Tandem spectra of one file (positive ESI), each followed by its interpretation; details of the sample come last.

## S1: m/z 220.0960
1) 57.0697/14% C4H9+ (loss of C8H5NO3)
2) 59.0489/12% C3H7O+ (loss of C9H7NO2)
3) 87.0437/20% C4H7O2+ (loss of C8H7NO)
4) 95.0488/9% C6H7O+ (loss of C6H7NO2)
5) 95.0852/12% C7H11+ (loss of C5H3NO3)
6) 105.0695/11% C8H9+ (loss of C4H5NO3)
7) 107.0851/10% C8H11+ (loss of C4H3NO3)
8) 109.1007/14%
9) 111.0801/12% C7H11O+ (loss of C5H3NO2)
10) 119.0851/11% C9H11+ (loss of C3H3NO3)
11) 121.1007/10% C9H13+ (loss of C3HNO3)
12) 133.1006/12% C10H13+ (loss of C2HNO3)
13) 134.0596/25% C8H8NO+ (loss of C4H6O2)
14) 141.0000/15%
15) 144.9816/36%
16) 145.1007/10% C11H13+ (loss of CHNO3)
17) 146.0596/100% C9H8NO+ (loss of C3H6O2)
18) 147.1164/10%
19) 159.1163/18%
20) 160.0753/21% C10H10NO+ (loss of C2H4O2)
21) 161.1319/26%
22) 163.1111/10%
23) 174.0908/11% C11H12NO+ (loss of CH2O2)
24) 175.1477/14%
25) 193.1582/11%
26) 201.1632/24%
27) 202.0857/88% C12H12NO2+ (loss of H2O)
28) 220.0963/14% C12H14NO3+ (precursor)
What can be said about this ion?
The ion is C12H14NO3+. Elutes at 9.2 min.

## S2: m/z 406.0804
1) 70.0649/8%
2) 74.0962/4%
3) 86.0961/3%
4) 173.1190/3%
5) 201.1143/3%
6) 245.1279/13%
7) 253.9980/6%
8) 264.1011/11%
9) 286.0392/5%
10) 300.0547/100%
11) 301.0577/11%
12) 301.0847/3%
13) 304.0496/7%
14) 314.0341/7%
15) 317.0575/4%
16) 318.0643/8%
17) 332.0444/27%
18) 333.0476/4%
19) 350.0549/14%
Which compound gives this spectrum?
Not annotated. Elutes at 9.3 min.

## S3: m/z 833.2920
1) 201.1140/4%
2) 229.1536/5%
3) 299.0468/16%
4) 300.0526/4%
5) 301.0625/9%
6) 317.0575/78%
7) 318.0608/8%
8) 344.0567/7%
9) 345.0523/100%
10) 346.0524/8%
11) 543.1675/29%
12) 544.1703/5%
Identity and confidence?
Unassigned. Elutes at 9.3 min.

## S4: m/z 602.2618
1) 70.0649/100% C4H8N+
2) 116.0702/31% C5H10NO2+
3) 167.0810/5% C8H11N2O2+
4) 217.1329/94% C13H17N2O+
5) 218.1365/8%
6) 243.0793/5%
7) 245.1279/45% C14H17N2O2+
8) 246.1314/4%
9) 257.0948/5%
10) 263.1383/8% C14H19N2O3+
11) 312.1367/3%
12) 340.1316/34% C15H22N3O4S+
13) 341.1345/3%
14) 360.1909/8% C19H26N3O4+
15) 459.2047/3%
What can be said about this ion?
Likely formula C29H39N5O7S ([M+H]+, ion C29H40N5O7S+). Class: Polypeptides. Elutes at 9.3 min.
Possible structures for C29H39N5O7S [M+H]+ (probability): 0.21 CSCCC(NC(=O)C1CCC(=O)N1)C(=O)N1CCCC1C(=O)NC(Cc1ccccc1)C(=O)N1CCCC1C(=O)O (in silico); 0.79 not listed

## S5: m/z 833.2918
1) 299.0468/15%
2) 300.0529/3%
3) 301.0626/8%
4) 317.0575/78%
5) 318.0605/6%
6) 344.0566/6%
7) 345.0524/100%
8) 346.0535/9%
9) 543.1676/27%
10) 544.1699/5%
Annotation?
Unassigned. Elutes at 9.3 min.

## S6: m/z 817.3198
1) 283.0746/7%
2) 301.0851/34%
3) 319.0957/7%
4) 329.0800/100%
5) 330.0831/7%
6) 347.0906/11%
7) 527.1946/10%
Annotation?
Unassigned. Elutes at 9.3 min.

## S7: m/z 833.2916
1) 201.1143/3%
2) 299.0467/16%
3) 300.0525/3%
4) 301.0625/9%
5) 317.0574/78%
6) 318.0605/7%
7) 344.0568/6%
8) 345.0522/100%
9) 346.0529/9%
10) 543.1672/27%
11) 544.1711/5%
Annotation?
Not annotated. Elutes at 9.3 min.

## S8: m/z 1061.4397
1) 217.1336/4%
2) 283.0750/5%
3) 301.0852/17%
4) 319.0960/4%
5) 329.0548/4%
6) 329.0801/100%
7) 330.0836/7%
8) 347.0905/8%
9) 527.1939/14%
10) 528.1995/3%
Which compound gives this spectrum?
Unknown. Elutes at 9.3 min.

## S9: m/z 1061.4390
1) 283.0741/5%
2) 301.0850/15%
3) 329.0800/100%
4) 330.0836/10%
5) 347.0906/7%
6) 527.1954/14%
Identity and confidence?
Unknown. Elutes at 9.3 min.

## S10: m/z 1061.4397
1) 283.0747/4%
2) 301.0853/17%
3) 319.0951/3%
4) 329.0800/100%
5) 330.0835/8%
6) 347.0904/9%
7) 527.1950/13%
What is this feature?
No confident match or formula. Elutes at 9.4 min.

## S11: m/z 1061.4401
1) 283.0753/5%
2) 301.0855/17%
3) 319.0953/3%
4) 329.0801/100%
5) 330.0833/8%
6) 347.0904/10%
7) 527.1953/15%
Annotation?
Unknown. Elutes at 9.4 min.

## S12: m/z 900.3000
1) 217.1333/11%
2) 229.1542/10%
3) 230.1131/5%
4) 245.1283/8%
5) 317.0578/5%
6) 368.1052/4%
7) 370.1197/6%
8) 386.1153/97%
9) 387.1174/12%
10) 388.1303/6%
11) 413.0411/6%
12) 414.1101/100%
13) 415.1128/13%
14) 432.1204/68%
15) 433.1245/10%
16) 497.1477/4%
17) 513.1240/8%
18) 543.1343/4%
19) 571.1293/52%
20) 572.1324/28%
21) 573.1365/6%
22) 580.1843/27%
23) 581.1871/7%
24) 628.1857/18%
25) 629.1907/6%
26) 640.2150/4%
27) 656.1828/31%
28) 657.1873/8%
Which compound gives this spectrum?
No confident match or formula. Elutes at 9.4 min.

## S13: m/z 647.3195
1) 70.0649/100% C4H8N+
2) 72.0805/5% C4H10N+
3) 86.0962/7% C5H12N+
4) 89.0594/13%
5) 116.0702/33% C5H10NO2+
6) 120.0806/4%
7) 133.0857/6%
8) 211.1439/5% C11H19N2O2+
9) 217.1329/84% C13H17N2O+
10) 218.1362/4%
11) 229.1540/7% C11H21N2O3+
12) 243.0793/5%
13) 245.1278/66% C14H17N2O2+
14) 246.1317/7%
15) 257.0950/4%
16) 263.1383/6% C14H19N2O3+
17) 312.1368/4%
18) 317.0572/5%
19) 326.2064/5% C16H28N3O4+
20) 340.1317/47%
21) 341.1346/5%
22) 358.0596/7% C15H12N5O4S+
23) 360.1910/20% C19H26N3O4+
24) 404.1549/4% C18H22N5O6+
25) 459.2041/8% C23H31N4O4S+ (loss of C8H16N2O3)
26) 626.2187/11%
27) 627.2253/12%
28) 640.2094/8%
What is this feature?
Likely formula C31H43N5O7S ([M+NH4]+, ion C31H47N6O7S+). Elutes at 9.4 min.

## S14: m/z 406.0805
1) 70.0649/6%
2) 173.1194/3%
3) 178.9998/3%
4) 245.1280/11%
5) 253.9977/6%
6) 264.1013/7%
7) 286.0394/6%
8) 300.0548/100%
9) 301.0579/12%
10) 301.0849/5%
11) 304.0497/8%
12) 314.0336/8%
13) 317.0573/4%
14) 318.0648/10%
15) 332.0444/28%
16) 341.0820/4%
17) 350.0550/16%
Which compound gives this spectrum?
Not annotated. Elutes at 9.5 min.

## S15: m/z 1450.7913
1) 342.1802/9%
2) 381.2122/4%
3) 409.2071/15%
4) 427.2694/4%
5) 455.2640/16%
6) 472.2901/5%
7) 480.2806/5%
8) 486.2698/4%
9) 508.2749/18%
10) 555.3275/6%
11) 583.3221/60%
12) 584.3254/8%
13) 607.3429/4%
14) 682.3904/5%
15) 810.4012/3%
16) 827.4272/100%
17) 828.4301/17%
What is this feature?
No annotation. Elutes at 9.5 min.

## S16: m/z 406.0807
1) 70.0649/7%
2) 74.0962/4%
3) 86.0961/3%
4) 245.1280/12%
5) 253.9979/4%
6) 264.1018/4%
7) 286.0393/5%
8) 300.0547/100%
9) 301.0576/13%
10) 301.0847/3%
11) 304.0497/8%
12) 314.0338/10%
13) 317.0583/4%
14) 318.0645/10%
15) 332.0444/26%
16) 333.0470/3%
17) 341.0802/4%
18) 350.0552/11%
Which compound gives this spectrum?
No annotation. Elutes at 9.6 min.

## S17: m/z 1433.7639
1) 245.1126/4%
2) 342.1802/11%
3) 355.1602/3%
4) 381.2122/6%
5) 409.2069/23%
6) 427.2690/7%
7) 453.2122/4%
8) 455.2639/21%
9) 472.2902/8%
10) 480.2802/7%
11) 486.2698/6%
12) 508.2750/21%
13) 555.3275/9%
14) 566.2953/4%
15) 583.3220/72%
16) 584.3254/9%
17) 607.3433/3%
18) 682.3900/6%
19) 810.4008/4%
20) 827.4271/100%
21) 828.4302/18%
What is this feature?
Unassigned. Elutes at 9.6 min.

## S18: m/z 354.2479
1) 55.0541/3%
2) 57.0333/11% C3H5O+
3) 59.0490/63% C3H7O+
4) 69.0697/16% C5H9+
5) 73.0646/3%
6) 81.0696/16% C6H9+
7) 83.0852/9% C6H11+
8) 85.0645/21% C5H9O+
9) 87.0437/13% C4H7O2+
10) 87.0801/5% C5H11O+
11) 97.0646/4% C6H9O+
12) 99.0801/100% C6H11O+
13) 100.0835/3%
14) 101.0594/3%
15) 115.0751/6% C6H11O2+
16) 117.0906/36% C6H13O2+
17) 127.1113/4%
18) 143.1062/33% C8H15O2+
19) 145.1217/5% C8H17O2+
20) 155.1063/8% C9H15O2+ (loss of C7H21NO5)
21) 157.1218/43% C9H17O2+ (loss of C7H19NO5)
22) 175.1323/29% C9H19O3+ (loss of C7H17NO4)
23) 215.1636/11%
24) 233.1742/17% C12H25O4+ (loss of C4H11NO3)
25) 251.1850/3%
26) 291.2156/7% C15H31O5+ (loss of CH5NO2)
27) 309.2263/37% C15H33O6+ (loss of CH3NO)
28) 310.2296/4%
Annotation?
The ion is C16H36NO7+. Elutes at 9.6 min.

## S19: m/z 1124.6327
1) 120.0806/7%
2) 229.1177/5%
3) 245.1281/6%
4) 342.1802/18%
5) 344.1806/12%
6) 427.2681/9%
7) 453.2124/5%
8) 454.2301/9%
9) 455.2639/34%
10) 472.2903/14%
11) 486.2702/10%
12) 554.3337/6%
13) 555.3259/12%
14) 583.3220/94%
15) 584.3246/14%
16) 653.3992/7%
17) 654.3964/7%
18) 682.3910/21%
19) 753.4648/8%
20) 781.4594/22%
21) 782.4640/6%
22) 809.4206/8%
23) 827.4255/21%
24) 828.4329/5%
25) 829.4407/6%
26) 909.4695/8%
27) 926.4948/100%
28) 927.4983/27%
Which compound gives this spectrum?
Unassigned. Elutes at 9.7 min.

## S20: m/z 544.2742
1) 70.0649/69% C4H8N+
2) 86.0961/14% C5H12N+
3) 116.0701/5% C5H10NO2+
4) 217.1331/5% C13H17N2O+
5) 263.1382/100% C14H19N2O3+
6) 264.1419/8%
7) 299.0474/4%
8) 300.0536/6%
9) 317.0575/28%
10) 318.0606/19% C15H12NO7+
11) 319.0583/4%
Which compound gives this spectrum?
Likely formula C27H37N5O7 ([M+H]+, ion C27H38N5O7+). Class: Polypeptides. Elutes at 9.7 min.

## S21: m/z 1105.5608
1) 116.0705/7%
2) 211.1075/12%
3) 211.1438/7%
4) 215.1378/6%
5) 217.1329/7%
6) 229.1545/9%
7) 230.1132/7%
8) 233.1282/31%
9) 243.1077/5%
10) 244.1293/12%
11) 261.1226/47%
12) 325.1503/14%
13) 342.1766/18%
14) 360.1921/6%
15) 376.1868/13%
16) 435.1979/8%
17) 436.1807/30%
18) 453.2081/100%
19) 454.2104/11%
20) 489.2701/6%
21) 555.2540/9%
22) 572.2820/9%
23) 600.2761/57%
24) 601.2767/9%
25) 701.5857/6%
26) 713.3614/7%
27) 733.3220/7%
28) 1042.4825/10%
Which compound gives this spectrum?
No confident match or formula. Elutes at 9.7 min.

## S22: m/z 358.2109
1) 58.0649/6% C3H8N+
2) 70.0648/4% C4H8N+
3) 86.0961/14% C5H12N+
4) 98.0597/15% C5H8NO+
5) 130.0648/25% C9H8N+
6) 130.0860/3%
7) 141.1017/5% C7H13N2O+
8) 144.0804/42% C10H10N+
9) 170.0596/12% C11H8NO+ (loss of C9H20N2O2)
10) 172.1116/58% C12H14N+ (loss of C8H14N2O3)
11) 172.1320/8% C9H18NO2+ (loss of C11H10N2O)
12) 182.0959/16% C13H12N+ (loss of C7H16N2O3)
13) 199.1225/17% C13H15N2+ (loss of C7H13NO3)
14) 210.0911/5% C14H12NO+ (loss of C6H16N2O2)
15) 229.1540/9% C11H21N2O3+ (loss of C9H7N)
16) 273.1591/8% C16H21N2O2+ (loss of C4H7NO)
17) 299.0470/3%
18) 300.1014/8%
19) 301.1539/100% C17H21N2O3+ (loss of C3H7N)
20) 302.1572/10%
21) 313.1023/5%
22) 317.0575/23%
23) 341.1852/8% C20H25N2O3+ (loss of NH3)
24) 358.2116/46% C20H28N3O3+ (precursor)
What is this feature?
Likely formula C20H27N3O3 ([M+H]+, ion C20H28N3O3+). Elutes at 9.7 min.

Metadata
Species: Archangium primigenium
Acquired on: Orbitrap Fusion
Method: Orbitrap Fusion
Dataset: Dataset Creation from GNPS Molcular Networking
